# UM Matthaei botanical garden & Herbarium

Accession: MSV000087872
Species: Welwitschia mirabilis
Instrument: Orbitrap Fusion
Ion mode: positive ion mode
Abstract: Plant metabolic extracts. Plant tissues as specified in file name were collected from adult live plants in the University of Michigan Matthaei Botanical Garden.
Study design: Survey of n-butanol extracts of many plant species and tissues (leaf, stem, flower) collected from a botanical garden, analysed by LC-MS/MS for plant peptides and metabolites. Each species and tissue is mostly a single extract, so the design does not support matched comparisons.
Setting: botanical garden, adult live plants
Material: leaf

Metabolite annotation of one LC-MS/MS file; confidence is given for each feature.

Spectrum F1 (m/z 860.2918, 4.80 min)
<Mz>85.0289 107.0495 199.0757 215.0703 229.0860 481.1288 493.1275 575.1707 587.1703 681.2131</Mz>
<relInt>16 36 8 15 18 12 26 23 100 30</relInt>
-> Likely formula C48H42O14 ([M+NH4]+, ion C48H46NO14+). Class: 2-arylbenzofuran flavonoids.
Peak formulas, by exact mass: 85.0289 C4H5O2+; 107.0495 C7H7O+; 199.0757 C13H11O2+; 215.0703 C13H11O3+; 229.0860 C14H13O3+; 481.1288 C29H21O7+; 493.1275 C30H21O7+; 575.1707 C35H27O8+; 587.1703 C36H27O8+; 681.2131 C42H33O9+

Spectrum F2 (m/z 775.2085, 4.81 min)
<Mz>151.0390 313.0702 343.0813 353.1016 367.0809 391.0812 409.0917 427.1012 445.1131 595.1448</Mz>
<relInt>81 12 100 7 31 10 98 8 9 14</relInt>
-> Likely formula C36H38O19 ([M+H]+, ion C36H39O19+).
Peak formulas, by exact mass: 151.0390 C8H7O3+; 313.0702 C17H13O6+; 343.0813 C18H15O7+; 353.1016 C20H17O6+; 367.0809 C20H15O7+; 391.0812 C22H15O7+; 409.0917 C22H17O8+; 427.1012 C22H19O9+; 445.1131 C22H21O10+; 595.1448 C30H27O13+
Ranked candidates for C36H38O19 [M+H]+: COc1cc(C(=O)OCC2OC(OC3C(c4c(OC)cc5oc(-c6ccc(O)c(O)c6)cc(=O)c5c4O)OC(CO)C(O)C3O)C(O)C(O)C2O)ccc1O (in silico) (0.13); COc1cc(C(=O)OCC2OC(OC3C(c4c(O)cc5oc(-c6ccc(O)c(OC)c6)cc(=O)c5c4O)OC(CO)C(O)C3O)C(O)C(O)C2O)ccc1O (in silico) (0.08); other (0.79)

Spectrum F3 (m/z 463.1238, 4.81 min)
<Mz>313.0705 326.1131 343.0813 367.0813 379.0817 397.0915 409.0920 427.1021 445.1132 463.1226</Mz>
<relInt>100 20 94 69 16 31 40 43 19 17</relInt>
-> Composition C22H23O11+; not identified further. Class: Flavonoids.
Peak formulas, by exact mass: 313.0705 C17H13O6+; 343.0813 C18H15O7+; 367.0813 C20H15O7+; 379.0817 C21H15O7+; 397.0915 C21H17O8+; 409.0920 C22H17O8+; 427.1021 C22H19O9+; 445.1132 C22H21O10+; 463.1226 C22H23O11+ (precursor)

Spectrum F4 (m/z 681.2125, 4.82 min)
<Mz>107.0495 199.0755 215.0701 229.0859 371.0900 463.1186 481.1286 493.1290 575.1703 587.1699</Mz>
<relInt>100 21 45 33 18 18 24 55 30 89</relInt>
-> Composition C42H33O9+; not identified further.
Peak formulas, by exact mass: 107.0495 C7H7O+; 199.0755 C13H11O2+; 215.0701 C13H11O3+; 229.0859 C14H13O3+; 371.0900 C23H15O5+; 463.1186 C29H19O6+; 481.1286 C29H21O7+; 493.1290 C30H21O7+; 575.1703 C35H27O8+; 587.1699 C36H27O8+

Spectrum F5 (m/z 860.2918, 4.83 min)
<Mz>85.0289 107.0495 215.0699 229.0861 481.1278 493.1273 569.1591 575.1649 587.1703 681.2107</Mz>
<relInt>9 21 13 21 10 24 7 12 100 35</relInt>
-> Likely formula C48H42O14 ([M+NH4]+, ion C48H46NO14+). Class: 2-arylbenzofuran flavonoids.
Peak formulas, by exact mass: 85.0289 C4H5O2+; 107.0495 C7H7O+; 215.0699 C13H11O3+; 229.0861 C14H13O3+; 481.1278 C29H21O7+; 493.1273 C30H21O7+; 569.1591 C36H25O7+; 575.1649 C27H29NO13+•; 587.1703 C36H27O8+; 681.2107 C42H33O9+

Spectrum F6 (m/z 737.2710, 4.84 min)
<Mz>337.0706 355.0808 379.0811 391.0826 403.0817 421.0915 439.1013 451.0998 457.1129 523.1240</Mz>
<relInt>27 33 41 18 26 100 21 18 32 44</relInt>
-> Unknown.

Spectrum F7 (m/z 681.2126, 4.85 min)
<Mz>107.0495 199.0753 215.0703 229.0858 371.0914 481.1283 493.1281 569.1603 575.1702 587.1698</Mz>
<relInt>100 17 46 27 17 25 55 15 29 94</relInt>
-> Composition C42H33O9+; not identified further.
Peak formulas, by exact mass: 107.0495 C7H7O+; 199.0753 C13H11O2+; 215.0703 C13H11O3+; 229.0858 C14H13O3+; 371.0914 C23H15O5+; 481.1283 C29H21O7+; 493.1281 C30H21O7+; 569.1603 C36H25O7+; 575.1702 C35H27O8+; 587.1698 C36H27O8+

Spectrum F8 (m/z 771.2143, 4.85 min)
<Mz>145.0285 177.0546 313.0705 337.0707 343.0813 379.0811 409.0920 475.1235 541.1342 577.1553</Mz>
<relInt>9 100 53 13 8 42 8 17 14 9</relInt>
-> Composition C37H39O18+; not identified further. Class: Flavonoids.
Peak formulas, by exact mass: 145.0285 C9H5O2+; 177.0546 C10H9O3+; 313.0705 C17H13O6+; 337.0707 C19H13O6+; 343.0813 C18H15O7+; 379.0811 C21H15O7+; 409.0920 C22H17O8+; 475.1235 C23H23O11+; 541.1342 C27H25O12+; 577.1553 C27H29O14+

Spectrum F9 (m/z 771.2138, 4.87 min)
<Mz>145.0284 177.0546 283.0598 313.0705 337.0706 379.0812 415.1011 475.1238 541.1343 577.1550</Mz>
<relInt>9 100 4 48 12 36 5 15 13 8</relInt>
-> Composition C37H39O18+; not identified further. Class: Flavonoids.
Peak formulas, by exact mass: 145.0284 C9H5O2+; 177.0546 C10H9O3+; 283.0598 C16H11O5+; 313.0705 C17H13O6+; 337.0706 C19H13O6+; 379.0812 C21H15O7+; 415.1011 C21H19O9+; 475.1238 C23H23O11+; 541.1343 C27H25O12+; 577.1550 C27H29O14+

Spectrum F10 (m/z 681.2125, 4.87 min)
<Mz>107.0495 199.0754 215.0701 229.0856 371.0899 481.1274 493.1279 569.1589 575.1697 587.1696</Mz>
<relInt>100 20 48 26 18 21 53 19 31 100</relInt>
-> Composition C42H33O9+; not identified further.
Peak formulas, by exact mass: 107.0495 C7H7O+; 199.0754 C13H11O2+; 215.0701 C13H11O3+; 229.0856 C14H13O3+; 371.0899 C23H15O5+; 481.1274 C29H21O7+; 493.1279 C30H21O7+; 569.1589 C36H25O7+; 575.1697 C35H27O8+; 587.1696 C36H27O8+

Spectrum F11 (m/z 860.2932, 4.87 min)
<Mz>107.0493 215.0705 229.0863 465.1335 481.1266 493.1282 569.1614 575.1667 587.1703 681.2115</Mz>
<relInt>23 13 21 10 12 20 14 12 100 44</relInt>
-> Likely formula C48H42O14 ([M+NH4]+, ion C48H46NO14+). Class: 2-arylbenzofuran flavonoids.
Peak formulas, by exact mass: 107.0493 C7H7O+; 215.0705 C13H11O3+; 229.0863 C14H13O3+; 465.1335 C29H21O6+; 481.1266 C29H21O7+; 493.1282 C30H21O7+; 569.1614 C36H25O7+; 575.1667 C27H29NO13+•; 587.1703 C36H27O8+; 681.2115 C42H33O9+

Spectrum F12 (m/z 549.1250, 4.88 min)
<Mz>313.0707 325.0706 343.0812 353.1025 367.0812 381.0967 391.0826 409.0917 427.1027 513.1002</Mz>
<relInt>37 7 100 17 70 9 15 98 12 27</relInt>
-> Likely formula C25H24O14 ([M+H]+, ion C25H25O14+). Class: Flavonoids.
Peak formulas, by exact mass: 313.0707 C17H13O6+; 325.0706 C18H13O6+; 343.0812 C18H15O7+; 353.1025 C20H17O6+; 367.0812 C20H15O7+; 381.0967 C21H17O7+; 391.0826 C22H15O7+; 409.0917 C22H17O8+; 427.1027 C22H19O9+
Ranked candidates for C25H24O14 [M+H]+: COc1cc(-c2cc(=O)c3c(O)c(C4OC(COC(=O)CC(=O)O)C(O)C(O)C4O)c(O)cc3o2)ccc1O (in silico) (0.16); COc1ccc(-c2cc(=O)c3c(O)c(C4OC(COC(=O)CC(=O)O)C(O)C(O)C4O)c(O)cc3o2)cc1O (in silico) (0.03); other (0.81)

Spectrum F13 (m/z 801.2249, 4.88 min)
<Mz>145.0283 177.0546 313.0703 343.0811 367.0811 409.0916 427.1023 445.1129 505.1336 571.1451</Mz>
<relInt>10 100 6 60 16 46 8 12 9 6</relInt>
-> [M+H]+ of C38H40O19: isoscoparin 2''-[6-(E)-feruloylglucoside], COc1cc(C=CC(=O)OCC2OC(OC3C(c4c(O)cc5oc(-c6ccc(O)c(OC)c6)cc(=O)c5c4O)OC(CO)C(O)C3O)C(O)C(O)C2O)ccc1O, or an isomer much like it.
Peak formulas, by exact mass: 145.0283 C9H5O2+; 177.0546 C10H9O3+; 313.0703 C17H13O6+; 343.0811 C18H15O7+; 367.0811 C20H15O7+; 409.0916 C22H17O8+; 427.1023 C22H19O9+; 445.1129 C22H21O10+; 505.1336 C24H25O12+; 571.1451 C28H27O13+

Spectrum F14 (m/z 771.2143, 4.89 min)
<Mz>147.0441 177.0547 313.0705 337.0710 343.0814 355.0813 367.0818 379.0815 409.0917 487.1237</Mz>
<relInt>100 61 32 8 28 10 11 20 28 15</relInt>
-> Composition C37H39O18+; not identified further. Class: Flavonoids.
Peak formulas, by exact mass: 147.0441 C9H7O2+; 177.0547 C10H9O3+; 313.0705 C17H13O6+; 337.0710 C19H13O6+; 343.0814 C18H15O7+; 355.0813 C19H15O7+; 367.0818 C20H15O7+; 379.0815 C21H15O7+; 409.0917 C22H17O8+; 487.1237 C24H23O11+

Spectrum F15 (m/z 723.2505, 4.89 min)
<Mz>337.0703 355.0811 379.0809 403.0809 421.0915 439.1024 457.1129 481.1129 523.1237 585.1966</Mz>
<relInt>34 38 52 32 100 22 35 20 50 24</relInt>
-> No annotation.

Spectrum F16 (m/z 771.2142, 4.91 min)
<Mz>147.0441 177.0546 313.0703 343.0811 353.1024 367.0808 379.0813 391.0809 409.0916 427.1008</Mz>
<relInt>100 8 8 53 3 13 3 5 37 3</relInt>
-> Composition C37H39O18+; not identified further. Class: Flavonoids.
Peak formulas, by exact mass: 147.0441 C9H7O2+; 177.0546 C10H9O3+; 313.0703 C17H13O6+; 343.0811 C18H15O7+; 367.0808 C20H15O7+; 391.0809 C22H15O7+; 409.0916 C22H17O8+

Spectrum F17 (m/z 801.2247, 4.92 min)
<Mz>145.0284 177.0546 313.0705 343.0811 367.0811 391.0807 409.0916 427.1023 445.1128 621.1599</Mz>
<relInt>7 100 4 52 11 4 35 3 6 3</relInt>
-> [M+H]+ of C38H40O19: isoscoparin 2''-[6-(E)-feruloylglucoside], COc1cc(C=CC(=O)OCC2OC(OC3C(c4c(O)cc5oc(-c6ccc(O)c(OC)c6)cc(=O)c5c4O)OC(CO)C(O)C3O)C(O)C(O)C2O)ccc1O, or an isomer much like it. Class: Flavonoids.
Peak formulas, by exact mass: 145.0284 C9H5O2+; 177.0546 C10H9O3+; 313.0705 C17H13O6+; 343.0811 C18H15O7+; 367.0811 C20H15O7+; 391.0807 C22H15O7+; 409.0916 C22H17O8+; 445.1128 C22H21O10+

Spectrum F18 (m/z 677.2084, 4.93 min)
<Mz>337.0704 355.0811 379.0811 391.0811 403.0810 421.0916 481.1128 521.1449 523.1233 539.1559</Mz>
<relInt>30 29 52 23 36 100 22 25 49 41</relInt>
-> Likely formula C32H36O16 ([M+H]+, ion C32H37O16+).
Peak formulas, by exact mass: 337.0704 C19H13O6+; 355.0811 C19H15O7+; 379.0811 C21H15O7+; 391.0811 C22H15O7+; 421.0916 C23H17O8+; 481.1128 C25H21O10+; 539.1559 C28H27O11+

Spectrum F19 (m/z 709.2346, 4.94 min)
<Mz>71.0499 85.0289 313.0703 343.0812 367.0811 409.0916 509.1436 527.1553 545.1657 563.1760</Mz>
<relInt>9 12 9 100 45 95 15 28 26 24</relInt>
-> Likely formula C33H40O17 ([M+H]+, ion C33H41O17+).
Peak formulas, by exact mass: 71.0499 C4H7O+; 85.0289 C4H5O2+; 313.0703 C17H13O6+; 343.0812 C18H15O7+; 367.0811 C20H15O7+; 409.0916 C22H17O8+; 527.1553 C27H27O11+; 545.1657 C27H29O12+; 563.1760 C27H31O13+

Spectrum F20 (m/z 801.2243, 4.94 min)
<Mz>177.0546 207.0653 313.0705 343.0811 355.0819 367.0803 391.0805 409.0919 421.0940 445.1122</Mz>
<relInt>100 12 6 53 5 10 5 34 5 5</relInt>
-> [M+H]+ of C38H40O19: isoscoparin 2''-[6-(E)-feruloylglucoside], COc1cc(C=CC(=O)OCC2OC(OC3C(c4c(O)cc5oc(-c6ccc(O)c(OC)c6)cc(=O)c5c4O)OC(CO)C(O)C3O)C(O)C(O)C2O)ccc1O, or an isomer much like it. Class: Flavonoids.
Peak formulas, by exact mass: 177.0546 C10H9O3+; 207.0653 C11H11O4+; 313.0705 C17H13O6+; 343.0811 C18H15O7+; 355.0819 C19H15O7+; 367.0803 C20H15O7+; 391.0805 C22H15O7+; 409.0919 C22H17O8+; 421.0940 C23H17O8+; 445.1122 C22H21O10+

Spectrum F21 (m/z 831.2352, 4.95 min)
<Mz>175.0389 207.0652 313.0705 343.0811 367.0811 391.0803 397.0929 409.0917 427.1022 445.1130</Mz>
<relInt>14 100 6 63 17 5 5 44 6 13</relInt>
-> Likely formula C39H42O20 ([M+H]+, ion C39H43O20+). Class: Flavonoids.
Peak formulas, by exact mass: 175.0389 C10H7O3+; 207.0652 C11H11O4+; 313.0705 C17H13O6+; 343.0811 C18H15O7+; 367.0811 C20H15O7+; 391.0803 C22H15O7+; 397.0929 C21H17O8+; 409.0917 C22H17O8+; 427.1022 C22H19O9+; 445.1130 C22H21O10+
Ranked candidates for C39H42O20 [M+H]+: 7-O-(6-sinapoylglucosyl)isoscoparin, COc1cc(-c2cc(=O)c3c(O)c(C4OC(CO)C(O)C(O)C4O)c(OC4OC(COC(=O)C=Cc5cc(OC)c(O)c(OC)c5)C(O)C(O)C4O)cc3o2)ccc1O (0.22); COc1cc(-c2cc(=O)c3c(O)c(C4OC(CO)C(O)C(O)C4OC4OC(COC(=O)C=Cc5cc(OC)c(O)c(OC)c5)C(O)C(O)C4O)c(O)cc3o2)ccc1O (in silico) (0.12); other (0.66)

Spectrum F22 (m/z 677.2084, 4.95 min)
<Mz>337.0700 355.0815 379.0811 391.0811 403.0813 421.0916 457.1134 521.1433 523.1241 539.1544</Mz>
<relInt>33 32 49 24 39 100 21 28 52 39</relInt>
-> Likely formula C32H36O16 ([M+H]+, ion C32H37O16+). Class: Flavonoids.
Peak formulas, by exact mass: 337.0700 C19H13O6+; 355.0815 C19H15O7+; 379.0811 C21H15O7+; 391.0811 C22H15O7+; 421.0916 C23H17O8+; 457.1134 C23H21O10+; 539.1544 C28H27O11+

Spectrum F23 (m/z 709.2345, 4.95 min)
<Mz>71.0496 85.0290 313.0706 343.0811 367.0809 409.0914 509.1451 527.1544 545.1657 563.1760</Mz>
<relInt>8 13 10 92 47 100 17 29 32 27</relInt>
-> Likely formula C33H40O17 ([M+H]+, ion C33H41O17+). Class: Flavonoids.
Peak formulas, by exact mass: 71.0496 C4H7O+; 85.0290 C4H5O2+; 313.0706 C17H13O6+; 343.0811 C18H15O7+; 367.0809 C20H15O7+; 409.0914 C22H17O8+; 527.1544 C27H27O11+; 545.1657 C27H29O12+; 563.1760 C27H31O13+

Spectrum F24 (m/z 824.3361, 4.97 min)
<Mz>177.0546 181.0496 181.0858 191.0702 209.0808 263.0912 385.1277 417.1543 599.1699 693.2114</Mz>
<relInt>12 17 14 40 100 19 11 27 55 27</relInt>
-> Composition C39H54NO18+; not identified further. Class: Lignan glycosides.
Peak formulas, by exact mass: 177.0546 C10H9O3+; 181.0496 C9H9O4+; 181.0858 C10H13O3+; 191.0702 C11H11O3+; 209.0808 C11H13O4+; 263.0912 C14H15O5+; 385.1277 C21H21O7+; 417.1543 C22H25O8+; 599.1699 C22H33NO18+•

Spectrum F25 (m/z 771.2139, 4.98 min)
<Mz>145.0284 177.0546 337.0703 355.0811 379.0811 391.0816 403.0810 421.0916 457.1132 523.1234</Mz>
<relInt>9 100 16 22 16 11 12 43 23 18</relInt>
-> Composition C37H39O18+; not identified further.
Peak formulas, by exact mass: 145.0284 C9H5O2+; 177.0546 C10H9O3+; 337.0703 C19H13O6+; 355.0811 C19H15O7+; 379.0811 C21H15O7+; 391.0816 C22H15O7+; 403.0810 C23H15O7+; 421.0916 C23H17O8+; 457.1132 C23H21O10+; 523.1234 C27H23O11+

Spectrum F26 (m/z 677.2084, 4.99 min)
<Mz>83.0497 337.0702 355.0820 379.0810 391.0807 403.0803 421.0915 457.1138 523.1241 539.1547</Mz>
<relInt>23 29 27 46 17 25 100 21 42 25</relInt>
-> Likely formula C32H36O16 ([M+H]+, ion C32H37O16+). Class: Flavonoids.
Peak formulas, by exact mass: 83.0497 C5H7O+; 337.0702 C19H13O6+; 355.0820 C19H15O7+; 379.0810 C21H15O7+; 391.0807 C22H15O7+; 421.0915 C23H17O8+; 457.1138 C23H21O10+; 539.1547 C28H27O11+

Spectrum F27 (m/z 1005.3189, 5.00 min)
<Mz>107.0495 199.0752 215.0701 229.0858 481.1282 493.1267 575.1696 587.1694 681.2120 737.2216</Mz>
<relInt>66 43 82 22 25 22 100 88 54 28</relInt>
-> Likely formula C54H52O19 ([M+H]+, ion C54H53O19+).
Peak formulas, by exact mass: 107.0495 C7H7O+; 199.0752 C13H11O2+; 215.0701 C13H11O3+; 229.0858 C14H13O3+; 481.1282 C29H21O7+; 493.1267 C30H21O7+; 575.1696 C35H27O8+; 587.1694 C36H27O8+; 681.2120 C42H33O9+; 737.2216 C41H37O13+

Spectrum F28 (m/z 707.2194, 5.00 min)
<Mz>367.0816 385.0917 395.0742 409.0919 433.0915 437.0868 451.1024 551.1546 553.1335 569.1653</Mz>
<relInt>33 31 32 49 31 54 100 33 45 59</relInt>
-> Likely formula C33H38O17 ([M+H]+, ion C33H39O17+). Class: Flavonoids.
Peak formulas, by exact mass: 367.0816 C20H15O7+; 385.0917 C20H17O8+; 409.0919 C22H17O8+; 437.0868 C23H17O9+; 451.1024 C24H19O9+; 569.1653 C29H29O12+

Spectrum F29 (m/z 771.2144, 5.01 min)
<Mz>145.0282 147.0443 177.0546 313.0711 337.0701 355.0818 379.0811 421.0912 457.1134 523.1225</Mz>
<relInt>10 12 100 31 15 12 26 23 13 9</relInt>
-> Composition C37H39O18+; not identified further.
Peak formulas, by exact mass: 145.0282 C9H5O2+; 147.0443 C9H7O2+; 177.0546 C10H9O3+; 313.0711 C17H13O6+; 337.0701 C19H13O6+; 355.0818 C19H15O7+; 379.0811 C21H15O7+; 421.0912 C23H17O8+; 457.1134 C23H21O10+; 523.1225 C27H23O11+

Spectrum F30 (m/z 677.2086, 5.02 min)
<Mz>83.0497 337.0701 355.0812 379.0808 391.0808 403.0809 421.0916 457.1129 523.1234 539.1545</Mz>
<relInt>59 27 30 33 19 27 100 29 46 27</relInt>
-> Likely formula C32H36O16 ([M+H]+, ion C32H37O16+). Class: Flavonoids.
Peak formulas, by exact mass: 83.0497 C5H7O+; 337.0701 C19H13O6+; 355.0812 C19H15O7+; 379.0808 C21H15O7+; 391.0808 C22H15O7+; 421.0916 C23H17O8+; 457.1129 C23H21O10+; 539.1545 C28H27O11+

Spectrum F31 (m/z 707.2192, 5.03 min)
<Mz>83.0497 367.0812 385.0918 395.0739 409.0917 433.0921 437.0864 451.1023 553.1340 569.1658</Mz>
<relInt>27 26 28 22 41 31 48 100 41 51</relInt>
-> Likely formula C33H38O17 ([M+H]+, ion C33H39O17+). Class: Flavonoids.
Peak formulas, by exact mass: 83.0497 C5H7O+; 367.0812 C20H15O7+; 385.0918 C20H17O8+; 409.0917 C22H17O8+; 437.0864 C23H17O9+; 451.1023 C24H19O9+; 569.1658 C29H29O12+

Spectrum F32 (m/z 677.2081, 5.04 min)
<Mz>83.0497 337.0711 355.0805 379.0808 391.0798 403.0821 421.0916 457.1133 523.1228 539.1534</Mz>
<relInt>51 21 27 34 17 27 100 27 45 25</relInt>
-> Likely formula C32H36O16 ([M+H]+, ion C32H37O16+). Class: Flavonoids.
Peak formulas, by exact mass: 83.0497 C5H7O+; 337.0711 C19H13O6+; 355.0805 C19H15O7+; 379.0808 C21H15O7+; 391.0798 C22H15O7+; 421.0916 C23H17O8+; 457.1133 C23H21O10+; 539.1534 C28H27O11+

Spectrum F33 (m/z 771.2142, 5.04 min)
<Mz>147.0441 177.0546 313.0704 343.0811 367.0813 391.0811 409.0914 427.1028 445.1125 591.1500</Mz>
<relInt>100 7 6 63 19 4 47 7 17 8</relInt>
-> Composition C37H39O18+; not identified further. Class: Flavonoids.
Peak formulas, by exact mass: 147.0441 C9H7O2+; 177.0546 C10H9O3+; 313.0704 C17H13O6+; 343.0811 C18H15O7+; 367.0813 C20H15O7+; 391.0811 C22H15O7+; 409.0914 C22H17O8+; 427.1028 C22H19O9+; 445.1125 C22H21O10+; 591.1500 C31H27O12+

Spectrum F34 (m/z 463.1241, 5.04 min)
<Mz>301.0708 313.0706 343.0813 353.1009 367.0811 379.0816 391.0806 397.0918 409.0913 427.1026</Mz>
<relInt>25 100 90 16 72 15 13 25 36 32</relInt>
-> Composition C22H23O11+; not identified further.
Peak formulas, by exact mass: 301.0708 C16H13O6+; 313.0706 C17H13O6+; 343.0813 C18H15O7+; 353.1009 C20H17O6+; 367.0811 C20H15O7+; 379.0816 C21H15O7+; 391.0806 C22H15O7+; 397.0918 C21H17O8+; 409.0913 C22H17O8+; 427.1026 C22H19O9+

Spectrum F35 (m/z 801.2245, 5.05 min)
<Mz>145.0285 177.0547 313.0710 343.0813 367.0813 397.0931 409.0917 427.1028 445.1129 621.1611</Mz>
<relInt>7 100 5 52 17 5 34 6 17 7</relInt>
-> [M+H]+ of C38H40O19: isoscoparin 2''-[6-(E)-feruloylglucoside], COc1cc(C=CC(=O)OCC2OC(OC3C(c4c(O)cc5oc(-c6ccc(O)c(OC)c6)cc(=O)c5c4O)OC(CO)C(O)C3O)C(O)C(O)C2O)ccc1O, or an isomer much like it.
Peak formulas, by exact mass: 145.0285 C9H5O2+; 177.0547 C10H9O3+; 313.0710 C17H13O6+; 343.0813 C18H15O7+; 367.0813 C20H15O7+; 397.0931 C21H17O8+; 409.0917 C22H17O8+; 427.1028 C22H19O9+; 445.1129 C22H21O10+; 621.1611 C32H29O13+

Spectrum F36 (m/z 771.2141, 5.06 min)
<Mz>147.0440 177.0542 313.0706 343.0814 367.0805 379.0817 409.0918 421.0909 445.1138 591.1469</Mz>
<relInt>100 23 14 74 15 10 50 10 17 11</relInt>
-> Composition C37H39O18+; not identified further.
Peak formulas, by exact mass: 147.0440 C9H7O2+; 177.0542 C10H9O3+; 313.0706 C17H13O6+; 343.0814 C18H15O7+; 367.0805 C20H15O7+; 379.0817 C21H15O7+; 409.0918 C22H17O8+; 421.0909 C23H17O8+; 445.1138 C22H21O10+

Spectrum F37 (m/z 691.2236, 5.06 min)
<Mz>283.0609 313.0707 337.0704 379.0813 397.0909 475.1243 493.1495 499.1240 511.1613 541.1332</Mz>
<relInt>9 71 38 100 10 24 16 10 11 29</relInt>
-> Best ion formula, uncertain: C33H39O16+.
Peak formulas, by exact mass: 283.0609 C16H11O5+; 313.0707 C17H13O6+; 337.0704 C19H13O6+; 379.0813 C21H15O7+; 397.0909 C21H17O8+; 475.1243 C23H23O11+; 493.1495 C27H25O9+; 499.1240 C25H23O11+; 511.1613 C27H27O10+; 541.1332 C27H25O12+

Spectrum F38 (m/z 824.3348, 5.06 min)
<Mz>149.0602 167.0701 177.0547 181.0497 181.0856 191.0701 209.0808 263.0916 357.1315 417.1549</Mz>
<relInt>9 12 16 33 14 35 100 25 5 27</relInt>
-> Likely formula C39H50O18 ([M+NH4]+, ion C39H54NO18+).
Peak formulas, by exact mass: 149.0602 C9H9O2+; 167.0701 C9H11O3+; 177.0547 C10H9O3+; 181.0497 C9H9O4+; 181.0856 C10H13O3+; 191.0701 C11H11O3+; 209.0808 C11H13O4+; 263.0916 C14H15O5+; 417.1549 C22H25O8+
Ranked candidates for C39H50O18 [M+NH4]+: COc1cc(C2OCC3C(c4cc(OC)c(OC(CO)C(O)c5cc(OC)c(OC6OC(CO)C(O)C(O)C6O)c(OC)c5)c(OC)c4)OCC23)cc(OC)c1O (0.09); COc1cc(C(O)C(CO)Oc2c(OC)cc(C3OCC4C(c5cc(OC)c(OC6OC(CO)C(O)C(O)C6O)c(OC)c5)OCC34)cc2OC)cc(OC)c1O (0.07); other (0.84)
